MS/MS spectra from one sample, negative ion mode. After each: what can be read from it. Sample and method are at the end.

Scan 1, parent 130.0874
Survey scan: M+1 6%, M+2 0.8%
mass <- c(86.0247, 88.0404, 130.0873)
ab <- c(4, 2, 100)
ion <- c("C3H4NO2- loss of C3H8", "C3H6NO2- loss of C3H6", "C6H12NO2- (precursor)")
Interpretation: C6H12NO2-; most likely C6H13NO2 as [M-H]-. No structure assigned. Likely class: Carboxylic acids and derivatives. Estimated probability 0.98. Retention time: 2.9 min. Energy setting: 20.

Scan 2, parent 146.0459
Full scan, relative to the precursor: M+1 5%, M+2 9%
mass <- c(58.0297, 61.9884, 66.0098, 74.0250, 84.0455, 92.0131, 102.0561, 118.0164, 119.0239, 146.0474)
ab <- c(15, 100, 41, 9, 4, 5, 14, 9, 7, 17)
ion <- c("C2H4NO- loss of C3H4O3", NA, NA, "C2H4NO2- loss of C3H4O2", NA, NA, "C4H8NO2- loss of CO2", NA, NA, "C5H8NO4- (precursor)")
Interpretation: Composition C5H8NO4-; not identified further. Estimated probability 1.00. Retention time: 3.2 min. Energy setting: 50.

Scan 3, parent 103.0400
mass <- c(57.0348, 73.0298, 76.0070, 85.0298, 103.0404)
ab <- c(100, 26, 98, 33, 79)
ion <- c("C3H5O- loss of CH2O2", "C3H5O2- loss of CH2O", NA, "C4H5O2- loss of H2O", "C4H7O3- (precursor)")
Interpretation: Composition C4H7O3-; not identified further. Estimated probability 1.00. Retention time: 3.3 min. Energy setting: 40.

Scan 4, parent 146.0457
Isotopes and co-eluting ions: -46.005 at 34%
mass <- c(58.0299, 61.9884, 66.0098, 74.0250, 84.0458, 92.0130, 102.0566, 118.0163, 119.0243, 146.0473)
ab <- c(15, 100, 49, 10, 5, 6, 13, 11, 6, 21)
ion <- c("C2H4NO- loss of C3H4O3", NA, NA, "C2H4NO2- loss of C3H4O2", "C4H6NO- loss of CH2O3", NA, "C4H8NO2- loss of CO2", NA, NA, "C5H8NO4- (precursor)")
Interpretation: Composition C5H8NO4-; not identified further. Estimated probability 1.00. Retention time: 3.1 min. Energy setting: 50.

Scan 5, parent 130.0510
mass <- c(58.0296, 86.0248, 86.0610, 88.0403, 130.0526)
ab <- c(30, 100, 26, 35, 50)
ion <- c("C2H4NO- loss of C3H4O2", "C3H4NO2- loss of C2H4O", "C4H8NO- loss of CO2", "C3H6NO2- loss of C2H2O", NA)
Interpretation: Composition C5H8NO3-; not identified further. Estimated probability 0.99. Retention time: 3.2 min. Energy setting: 40.

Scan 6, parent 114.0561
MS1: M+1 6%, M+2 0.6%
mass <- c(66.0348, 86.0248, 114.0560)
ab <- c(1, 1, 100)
ion <- c("C4H4N- loss of CH4O2", "C3H4NO2- loss of C2H4", "C5H8NO2- (precursor)")
Interpretation: Composition C5H8NO2-; not identified further. Likely class: Carboxylic acids and derivatives. Estimated probability 1.00. Retention time: 3.4 min. Energy setting: 40.

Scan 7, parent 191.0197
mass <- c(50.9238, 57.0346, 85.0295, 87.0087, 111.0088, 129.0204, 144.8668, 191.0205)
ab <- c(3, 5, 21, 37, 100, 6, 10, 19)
ion <- c(NA, "C3H5O-", "C4H5O2-", "C3H3O3-", "C5H3O3- loss of CH4O4", NA, NA, "C6H7O7- (precursor)")
Interpretation: Citric acid, C6H8O7, [M-H]-, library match (level 2). SMILES O=C(O)CC(O)(CC(=O)O)C(=O)O. (Organic acids and derivatives / Carboxylic acids and derivatives). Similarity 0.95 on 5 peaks. Retention time: 3.4 min. Energy setting: 30.

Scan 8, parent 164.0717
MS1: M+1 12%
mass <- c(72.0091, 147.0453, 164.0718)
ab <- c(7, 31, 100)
ion <- c("C2H2NO2- loss of C7H8", "C9H7O2- loss of NH3", "C9H10NO2- (precursor)")
Interpretation: Best structure, with high confidence: Phenylalanine, NC(Cc1ccccc1)C(=O)O (C9H11NO2, [M-H]-). Estimated probability 0.97. Retention time: 3.0 min. Energy setting: 10.
Possible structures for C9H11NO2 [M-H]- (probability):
Phenylalanine, NC(Cc1ccccc1)C(=O)O: 97%
none of these: 3%

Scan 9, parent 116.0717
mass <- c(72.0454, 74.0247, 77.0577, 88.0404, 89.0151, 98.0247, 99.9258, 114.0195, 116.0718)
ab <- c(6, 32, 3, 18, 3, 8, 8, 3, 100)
ion <- c("C3H6NO- loss of C2H4O", "C2H4NO2- loss of C3H6", NA, "C3H6NO2- loss of C2H4", NA, NA, NA, NA, "C5H10NO2- (precursor)")
Interpretation: C5H10NO2-; most likely C5H11NO2 as [M-H]-. No structure assigned. Estimated probability 0.91. Retention time: 3.0 min. Energy setting: 30.
Possible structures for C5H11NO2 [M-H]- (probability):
VALINE, CC(C)C(N)C(=O)O: 16%
Norvaline, CCCC(N)C(=O)O: 9%
none of these: 75%

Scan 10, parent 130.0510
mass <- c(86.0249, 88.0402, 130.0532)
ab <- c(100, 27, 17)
ion <- c("C3H4NO2- loss of C2H4O", "C3H6NO2- loss of C2H2O", NA)
Interpretation: Composition C5H8NO3-; not identified further. Estimated probability 0.99. Retention time: 3.1 min. Energy setting: 40.

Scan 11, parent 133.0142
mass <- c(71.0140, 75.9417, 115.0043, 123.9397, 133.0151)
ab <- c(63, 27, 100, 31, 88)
ion <- c("C3H3O2- loss of CH2O3", NA, "C4H3O4- loss of H2O", NA, "C4H5O5- (precursor)")
Interpretation: Composition C4H5O5-; not identified further. Estimated probability 1.00. Retention time: 3.2 min. Energy setting: 40.

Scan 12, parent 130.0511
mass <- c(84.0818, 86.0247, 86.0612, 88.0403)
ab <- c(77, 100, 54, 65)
ion <- c(NA, "C3H4NO2- loss of C2H4O", "C4H8NO- loss of CO2", "C3H6NO2- loss of C2H2O")
Interpretation: Composition C5H8NO3-; not identified further. Estimated probability 1.00. Retention time: 3.4 min. Energy setting: 40.

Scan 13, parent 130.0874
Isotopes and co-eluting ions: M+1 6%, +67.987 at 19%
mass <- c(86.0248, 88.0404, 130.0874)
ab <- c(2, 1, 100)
ion <- c("C3H4NO2- loss of C3H8", "C3H6NO2- loss of C3H6", "C6H12NO2- (precursor)")
Interpretation: C6H12NO2-; most likely C6H13NO2 as [M-H]-. No structure assigned. Estimated probability 0.99. Retention time: 3.2 min. Energy setting: 20.

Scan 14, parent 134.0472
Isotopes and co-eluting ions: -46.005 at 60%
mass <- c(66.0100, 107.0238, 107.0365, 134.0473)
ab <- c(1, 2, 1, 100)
ion <- c(NA, NA, "C4H3N4- loss of HCN", "C5H4N5- (precursor)")
Interpretation: Composition C5H4N5-; not identified further. Estimated probability 1.00. Retention time: 3.1 min. Energy setting: 10.

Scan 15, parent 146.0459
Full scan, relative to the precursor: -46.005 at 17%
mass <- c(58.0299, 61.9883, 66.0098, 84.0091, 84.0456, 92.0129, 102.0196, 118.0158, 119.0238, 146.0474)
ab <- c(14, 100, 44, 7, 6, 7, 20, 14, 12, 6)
ion <- c("C2H4NO- loss of C3H4O3", NA, NA, "C3H2NO2- loss of C2H6O2", "C4H6NO- loss of CH2O3", NA, "C3H4NO3- loss of C2H4O", NA, NA, "C5H8NO4- (precursor)")
Interpretation: Composition C5H8NO4-; not identified further. Estimated probability 1.00. Retention time: 3.3 min. Energy setting: 50.

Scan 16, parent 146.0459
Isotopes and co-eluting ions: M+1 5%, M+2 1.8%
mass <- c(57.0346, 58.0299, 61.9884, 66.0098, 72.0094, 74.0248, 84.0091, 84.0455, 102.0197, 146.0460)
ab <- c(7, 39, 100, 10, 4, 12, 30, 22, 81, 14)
ion <- c("C3H5O- loss of C2H3NO3", "C2H4NO- loss of C3H4O3", NA, NA, "C2H2NO2- loss of C3H6O2", "C2H4NO2- loss of C3H4O2", "C3H2NO2- loss of C2H6O2", "C4H6NO- loss of CH2O3", "C3H4NO3- loss of C2H4O", "C5H8NO4- (precursor)")
Interpretation: Composition C5H8NO4-; not identified further. Estimated probability 1.00. Retention time: 3.3 min. Energy setting: 50.

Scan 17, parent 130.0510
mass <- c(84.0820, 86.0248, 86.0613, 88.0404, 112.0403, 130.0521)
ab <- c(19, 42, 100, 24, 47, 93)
ion <- c(NA, "C3H4NO2- loss of C2H4O", "C4H8NO- loss of CO2", "C3H6NO2- loss of C2H2O", "C5H6NO2- loss of H2O", "C5H8NO3- (precursor)")
Interpretation: Composition C5H8NO3-; not identified further. Likely class: Carboxylic acids and derivatives. Estimated probability 1.00. Retention time: 3.3 min. Energy setting: 40.

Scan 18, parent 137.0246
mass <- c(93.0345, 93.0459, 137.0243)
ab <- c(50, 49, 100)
ion <- c("C6H5O- loss of CO2", NA, "C7H5O3- (precursor)")
Interpretation: C7H5O3-; most likely C7H6O3 as [M-H]-. No structure assigned. Estimated probability 0.96. Retention time: 3.3 min. Energy setting: 20.
Possible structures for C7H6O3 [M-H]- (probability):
Salicylic acid, O=C(O)c1ccccc1O: 30%
4-Hydroxybenzoic acid, O=C(O)c1ccc(O)cc1: 13%
3-hydroxybenzoic acid, O=C(O)c1cccc(O)c1: 13%
none of these: 44%

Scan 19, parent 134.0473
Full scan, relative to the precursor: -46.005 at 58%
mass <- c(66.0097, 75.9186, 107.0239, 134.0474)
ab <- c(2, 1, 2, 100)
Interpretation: Composition C5H4N5-; not identified further. Estimated probability 0.99. Retention time: 3.4 min. Energy setting: 10.

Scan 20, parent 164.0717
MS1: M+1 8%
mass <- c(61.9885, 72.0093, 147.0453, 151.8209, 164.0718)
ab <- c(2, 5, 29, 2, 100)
ion <- c(NA, "C2H2NO2- loss of C7H8", "C9H7O2- loss of NH3", NA, "C9H10NO2- (precursor)")
Interpretation: [M-H]- of C9H11NO2: Phenylalanine, NC(Cc1ccccc1)C(=O)O, or an isomer much like it. Estimated probability 0.96. Retention time: 3.2 min. Energy setting: 10.
Possible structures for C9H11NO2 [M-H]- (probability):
Phenylalanine, NC(Cc1ccccc1)C(=O)O: 48%
none of these: 52%

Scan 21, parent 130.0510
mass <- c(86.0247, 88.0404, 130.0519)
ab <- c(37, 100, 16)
ion <- c("C3H4NO2- loss of C2H4O", "C3H6NO2- loss of C2H2O", "C5H8NO3- (precursor)")
Interpretation: Composition C5H8NO3-; not identified further. Likely class: Carboxylic acids and derivatives. Estimated probability 1.00. Retention time: 2.9 min. Energy setting: 40.

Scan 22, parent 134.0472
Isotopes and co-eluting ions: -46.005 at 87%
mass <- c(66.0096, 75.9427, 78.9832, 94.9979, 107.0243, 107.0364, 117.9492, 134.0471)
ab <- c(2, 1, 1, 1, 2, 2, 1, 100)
ion <- c(NA, NA, NA, NA, NA, "C4H3N4- loss of HCN", NA, "C5H4N5- (precursor)")
Interpretation: Composition C5H4N5-; not identified further. Estimated probability 1.00. Retention time: 3.3 min. Energy setting: 10.

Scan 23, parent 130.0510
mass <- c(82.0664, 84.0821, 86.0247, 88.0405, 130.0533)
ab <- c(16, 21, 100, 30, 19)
ion <- c(NA, NA, "C3H4NO2- loss of C2H4O", "C3H6NO2- loss of C2H2O", NA)
Interpretation: Composition C5H8NO3-; not identified further. Estimated probability 1.00. Retention time: 3.0 min. Energy setting: 40.

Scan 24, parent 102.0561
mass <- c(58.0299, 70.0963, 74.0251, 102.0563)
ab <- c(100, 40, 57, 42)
ion <- c("C2H4NO- loss of C2H4O", NA, "C2H4NO2- loss of C2H4", "C4H8NO2- (precursor)")
Interpretation: Composition C4H8NO2-; not identified further. Possibly formed in the source. Estimated probability 1.00. Retention time: 3.4 min. Energy setting: 50.

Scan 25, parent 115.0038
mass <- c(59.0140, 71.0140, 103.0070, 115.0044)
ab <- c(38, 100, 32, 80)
ion <- c("C2H3O2- loss of C2O2", "C3H3O2- loss of CO2", NA, "C4H3O4- (precursor)")
Interpretation: Composition C4H3O4-; not identified further. Estimated probability 1.00. Retention time: 3.4 min. Energy setting: 10.

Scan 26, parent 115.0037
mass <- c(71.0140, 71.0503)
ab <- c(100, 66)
ion <- c("C3H3O2- loss of CO2", NA)
Interpretation: Composition C4H3O4-; not identified further. Estimated probability 1.00. Retention time: 3.3 min. Energy setting: 10.

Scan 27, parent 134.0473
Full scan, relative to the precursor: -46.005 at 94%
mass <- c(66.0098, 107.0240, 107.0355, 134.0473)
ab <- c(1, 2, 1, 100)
ion <- c(NA, NA, "C4H3N4- loss of HCN", "C5H4N5- (precursor)")
Interpretation: Composition C5H4N5-; not identified further. Estimated probability 1.00. Retention time: 3.0 min. Energy setting: 10.

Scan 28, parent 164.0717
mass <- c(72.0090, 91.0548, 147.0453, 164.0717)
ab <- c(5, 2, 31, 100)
ion <- c("C2H2NO2- loss of C7H8", "C7H7- loss of C2H3NO2", "C9H7O2- loss of NH3", "C9H10NO2- (precursor)")
Interpretation: Best structure, with high confidence: Phenylalanine, NC(Cc1ccccc1)C(=O)O (C9H11NO2, [M-H]-). Estimated probability 0.97. Retention time: 3.3 min. Energy setting: 10.
Possible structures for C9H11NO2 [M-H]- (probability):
Phenylalanine, NC(Cc1ccccc1)C(=O)O: 97%
none of these: 3%

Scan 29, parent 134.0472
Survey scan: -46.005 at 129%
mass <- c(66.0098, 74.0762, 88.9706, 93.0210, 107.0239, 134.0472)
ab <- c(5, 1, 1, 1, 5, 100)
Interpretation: Composition C5H4N5-; not identified further. Estimated probability 1.00. Retention time: 2.9 min. Energy setting: 10.

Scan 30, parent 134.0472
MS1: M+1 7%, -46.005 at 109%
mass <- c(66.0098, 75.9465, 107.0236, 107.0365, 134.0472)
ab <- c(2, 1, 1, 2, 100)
ion <- c(NA, NA, NA, "C4H3N4- loss of HCN", "C5H4N5- (precursor)")
Interpretation: Composition C5H4N5-; not identified further. Estimated probability 1.00. Retention time: 3.2 min. Energy setting: 10.

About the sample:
Instrument: Thermo Orbitrap Exploris 120
Preparation in this study: Cells extracted with cold 80% methanol, sonicated, dried and reconstituted. HILIC (Z-HILIC) LC with Orbitrap Exploris 120, negative ESI, full scan m/z 70-1050 at 120000 resolution, data-dependent MS2.
Run details: run type: pooled QC; chromatography: HILIC; Atlantis Premier BEH Z-HILIC Column (2.1 × 100 mm, 1.7 μm); material: Tumor cells
Dataset: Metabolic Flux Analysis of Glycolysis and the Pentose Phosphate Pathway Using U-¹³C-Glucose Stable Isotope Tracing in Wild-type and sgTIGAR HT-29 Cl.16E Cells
